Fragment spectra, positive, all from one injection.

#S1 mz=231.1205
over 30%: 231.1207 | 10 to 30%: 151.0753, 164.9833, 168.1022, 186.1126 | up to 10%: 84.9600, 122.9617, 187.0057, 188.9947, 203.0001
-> No confident match or formula. Observed at 1.1 min.

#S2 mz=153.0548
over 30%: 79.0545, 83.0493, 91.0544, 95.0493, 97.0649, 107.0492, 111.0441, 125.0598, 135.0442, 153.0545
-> Assigned ions: 97.0649 C6H9O+, 79.0545 C6H7+. Ion formula C8H9O3+; adduct and structure open. Confidence 1.00. Observed at 0.7 min.

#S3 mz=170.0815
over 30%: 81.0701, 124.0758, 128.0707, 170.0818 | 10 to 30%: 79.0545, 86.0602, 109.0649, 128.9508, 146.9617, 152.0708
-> Assigned ions: 128.0707 C6H10NO2+, 124.0758 C7H10NO+, 81.0701 C6H9+. Ion formula C8H12NO3+; adduct and structure open. Confidence 0.98. Observed at 0.6 min.

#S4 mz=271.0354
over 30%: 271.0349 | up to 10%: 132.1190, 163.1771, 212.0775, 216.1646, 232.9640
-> Unassigned. Observed at 0.7 min.

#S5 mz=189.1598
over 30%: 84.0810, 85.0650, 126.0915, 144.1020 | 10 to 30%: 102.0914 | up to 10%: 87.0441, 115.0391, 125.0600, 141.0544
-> Ion formula C9H21N2O2+; adduct and structure open. Confidence 0.98. Observed at 0.6 min.
Candidates for C9H17NO2 [M+NH4]+, with the chance of each: 45% N-(4-oxopentyl)butanamide, CCCC(=O)NCCCC(C)=O; 55% none of these

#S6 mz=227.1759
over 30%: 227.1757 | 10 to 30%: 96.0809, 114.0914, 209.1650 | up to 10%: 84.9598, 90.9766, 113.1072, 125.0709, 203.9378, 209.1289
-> Assigned ions: 209.1650 C12H21N2O+, 125.0709 C6H9N2O+, 114.0914 C6H12NO+, 113.1072 C6H13N2+, 96.0809 C6H10N+. Ion formula C12H23N2O2+; adduct and structure open. Confidence 1.00. Observed at 0.9 min.

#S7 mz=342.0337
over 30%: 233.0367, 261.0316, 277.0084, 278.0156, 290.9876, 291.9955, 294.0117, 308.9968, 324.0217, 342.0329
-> No confident match or formula. Observed at 0.6 min.

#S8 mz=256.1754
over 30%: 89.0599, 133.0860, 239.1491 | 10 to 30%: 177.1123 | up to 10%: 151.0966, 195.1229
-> Main product ions: 239.1491 C10H23O6+, 177.1123 C8H17O4+, 133.0860 C6H13O3+, 89.0599 C4H9O2+. Best structure, with high confidence: pentaethylene glycol, OCCOCCOCCOCCOCCO (C10H22O6, [M+NH4]+). Confidence 0.91. Observed at 1.0 min.
Candidates for C10H22O6 [M+NH4]+, with the chance of each: 91% pentaethylene glycol, OCCOCCOCCOCCOCCO; 9% none of these

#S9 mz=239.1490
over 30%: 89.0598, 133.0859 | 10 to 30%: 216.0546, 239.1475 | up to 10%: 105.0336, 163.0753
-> Main product ions: 133.0859 C6H13O3+, 105.0336 C7H5O+, 89.0598 C4H9O2+. Ion formula C10H23O6+; adduct and structure open. Class: Organooxygen compounds. May be an in-source fragment. Confidence 1.00. Observed at 1.0 min.

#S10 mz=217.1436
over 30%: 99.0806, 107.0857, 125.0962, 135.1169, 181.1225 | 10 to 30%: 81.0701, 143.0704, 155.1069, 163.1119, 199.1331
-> Fragments: 181.1225 C11H17O2+, 135.1169 C10H15+, 125.0962 C8H13O+, 107.0857 C8H11+, 99.0806 C6H11O+, 81.0701 C6H9+. Ion formula C11H21O4+; adduct and structure open. Confidence 1.00. Observed at 1.2 min.

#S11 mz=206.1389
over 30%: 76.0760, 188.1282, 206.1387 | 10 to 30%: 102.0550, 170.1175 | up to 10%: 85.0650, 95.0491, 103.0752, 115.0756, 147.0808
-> Peaks explained: 188.1282 C9H18NO3+, 76.0760 C3H10NO+. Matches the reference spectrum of Dexpanthenol. Formula C9H19NO4, ion [M+H]+, structure CC(C)(CO)C(O)C(=O)NCCCO. Class: Lipids and lipid-like molecules / Fatty Acyls. Observed at 0.6 min.

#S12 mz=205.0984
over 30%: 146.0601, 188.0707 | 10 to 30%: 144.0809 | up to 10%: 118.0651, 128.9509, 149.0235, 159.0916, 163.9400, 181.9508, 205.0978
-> Level 2: Tryptophan | C11H12N2O2 | [M+H]+ | c12ccccc1[nH]cc2CC(N)C(=O)O Could also be O=C(O)CNCc1c[nH]c2ccccc12. (Organoheterocyclic compounds / Indoles and derivatives). Observed at 1.0 min.

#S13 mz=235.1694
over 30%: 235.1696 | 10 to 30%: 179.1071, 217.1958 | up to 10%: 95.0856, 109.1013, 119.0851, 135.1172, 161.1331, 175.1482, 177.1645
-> Fragment formulas: 179.1071 C11H15O2+, 175.1482 C13H19+, 95.0856 C7H11+. Likely formula C15H22O2 ([M+H]+, ion C15H23O2+). Confidence 0.95. Observed at 0.3 min.
Candidates for C15H22O2 [M+H]+, with the chance of each: 47% 3,5-Ditert-butyl-4-hydroxybenzaldehyde, CC(C)(C)c1cc(C=O)cc(C(C)(C)C)c1O; 7% 3,5-Di-tert-butylsalicylaldehyde, CC(C)(C)c1cc(C=O)c(O)c(C(C)(C)C)c1; 46% none of these

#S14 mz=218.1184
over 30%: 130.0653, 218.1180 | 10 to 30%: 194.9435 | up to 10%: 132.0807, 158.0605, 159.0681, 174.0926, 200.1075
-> Fragment formulas: 200.1075 C13H14NO+, 130.0653 C9H8N+. Likely formula C13H15NO2 ([M+H]+, ion C13H16NO2+). Confidence 0.97. Observed at 0.7 min.

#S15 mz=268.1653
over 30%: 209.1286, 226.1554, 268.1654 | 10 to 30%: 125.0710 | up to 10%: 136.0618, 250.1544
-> Main product ions: 250.1544 C13H20N3O2+, 226.1554 C11H20N3O2+, 209.1286 C11H17N2O2+, 125.0710 C6H9N2O+. Ion formula C13H22N3O3+; adduct and structure open. Class: Carboxylic acids and derivatives. Confidence 1.00. Observed at 0.9 min.

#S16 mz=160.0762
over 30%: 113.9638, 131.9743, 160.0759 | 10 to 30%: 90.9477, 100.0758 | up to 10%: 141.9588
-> No confident match or formula. Observed at 0.8 min.

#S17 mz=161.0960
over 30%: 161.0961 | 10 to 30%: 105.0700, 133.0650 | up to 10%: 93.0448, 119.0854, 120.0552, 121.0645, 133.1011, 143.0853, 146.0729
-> Assigned ions: 133.1011 C10H13+, 133.0650 C9H9O+, 119.0854 C9H11+, 105.0700 C8H9+. Ion formula C11H13O+; adduct and structure open. Confidence 1.00. Observed at 0.4 min.

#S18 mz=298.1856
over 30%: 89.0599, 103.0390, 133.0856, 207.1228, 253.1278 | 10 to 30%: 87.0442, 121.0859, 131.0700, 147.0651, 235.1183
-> Fragment formulas: 253.1278 C10H21O7+, 103.0390 C4H7O3+. Likely formula C12H24O7 ([M+NH4]+, ion C12H28NO7+). Class: Carboxylic acids and derivatives. Confidence 0.97. Observed at 1.0 min.
Candidates for C12H24O7 [M+NH4]+, with the chance of each: 48% CCOC(=O)COCCOCCOCCOCCO; 52% none of these

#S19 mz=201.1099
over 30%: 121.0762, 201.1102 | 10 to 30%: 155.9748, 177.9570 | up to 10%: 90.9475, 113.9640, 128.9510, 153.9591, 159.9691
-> No annotation. Observed at 1.1 min.

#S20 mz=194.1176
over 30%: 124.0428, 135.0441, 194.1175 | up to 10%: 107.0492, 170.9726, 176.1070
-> Ion formula C11H16NO2+; adduct and structure open. Confidence 0.96. Observed at 0.7 min.

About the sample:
Organism: Amycolatopsis
Mass spectrometer: Q-Exactive
Preparation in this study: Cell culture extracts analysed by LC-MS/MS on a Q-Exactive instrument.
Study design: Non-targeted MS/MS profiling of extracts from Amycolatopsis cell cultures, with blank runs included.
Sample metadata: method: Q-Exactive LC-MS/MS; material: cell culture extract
Title: Amycolatopsis Extracts
Tags: Amycolatopsis, LC-MS/MS, extracts
Repository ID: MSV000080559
